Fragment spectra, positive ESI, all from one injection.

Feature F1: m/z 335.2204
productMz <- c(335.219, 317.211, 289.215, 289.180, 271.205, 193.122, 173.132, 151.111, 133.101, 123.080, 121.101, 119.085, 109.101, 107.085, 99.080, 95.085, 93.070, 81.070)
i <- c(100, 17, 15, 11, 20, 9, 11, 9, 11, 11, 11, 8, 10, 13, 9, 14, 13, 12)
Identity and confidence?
No annotation. Retention 315 s.

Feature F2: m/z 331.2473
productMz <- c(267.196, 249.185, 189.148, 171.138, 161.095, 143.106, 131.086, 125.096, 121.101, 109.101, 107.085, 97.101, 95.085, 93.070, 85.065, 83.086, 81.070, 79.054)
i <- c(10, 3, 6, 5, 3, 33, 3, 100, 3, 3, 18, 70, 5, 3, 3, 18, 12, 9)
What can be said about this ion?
Peaks explained: 143.106 C8H15O2+, 97.101 C7H13+, 83.086 C6H11+. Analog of Dibutyl nonanedioate (CCCCOC(=O)CCCCCCCC(=O)OCCCC); mass difference +30.0106, +CH2O. (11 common, 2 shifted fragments) That gives C18H34O5 ([M+H]+). The link is tentative. Retention 338 s.

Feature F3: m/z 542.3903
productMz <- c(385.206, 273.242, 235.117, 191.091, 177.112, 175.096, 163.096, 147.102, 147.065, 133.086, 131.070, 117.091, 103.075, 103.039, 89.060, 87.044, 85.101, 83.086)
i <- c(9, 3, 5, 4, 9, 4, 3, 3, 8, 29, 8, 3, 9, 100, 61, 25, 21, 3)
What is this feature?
Fragments: 133.086 C6H13O3+, 103.039 C4H7O3+, 89.060 C4H9O2+, 87.044 C4H7O2+. C26H56NO10+; most likely C26H52O10 as [M+NH4]+. No structure assigned. Retention 353 s.

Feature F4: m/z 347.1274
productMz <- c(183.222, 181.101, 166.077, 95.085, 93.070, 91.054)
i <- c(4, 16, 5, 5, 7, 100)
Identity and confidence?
Fragment formulas: 181.101 C14H13+, 95.085 C7H11+, 93.070 C7H9+, 91.054 C7H7+. Best ion formula, uncertain: C22H19O4+. Retention 370 s.

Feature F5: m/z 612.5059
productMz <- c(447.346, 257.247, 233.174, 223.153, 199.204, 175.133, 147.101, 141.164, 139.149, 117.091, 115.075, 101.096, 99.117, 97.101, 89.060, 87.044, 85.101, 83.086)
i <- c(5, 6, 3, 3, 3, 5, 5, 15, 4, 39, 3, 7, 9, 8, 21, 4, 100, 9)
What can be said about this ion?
Fragment formulas: 117.091 C6H13O2+, 85.101 C6H13+. C32H70NO9+; most likely C32H66O9 as [M+NH4]+. No structure assigned. Likely class: Organooxygen compounds. Retention 461 s.
Possible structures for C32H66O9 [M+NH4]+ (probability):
  CCCCCCCCCCOCC(C)OCC(C)OCC(C)OCC(C)OCC(C)OCC(C)OCCOCCO (in silico): 20%
  something else: 80%

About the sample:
Organism listed for the study: Homo sapiens
Instrument: Q Exactive
Preparation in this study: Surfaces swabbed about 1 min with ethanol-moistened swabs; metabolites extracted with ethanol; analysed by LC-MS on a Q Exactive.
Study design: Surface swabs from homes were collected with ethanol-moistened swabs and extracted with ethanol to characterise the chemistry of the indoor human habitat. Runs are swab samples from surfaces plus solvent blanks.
Extract: ethanol
Setting: house
Material: surface swab
Data set: Homechem LCMS data
Accession: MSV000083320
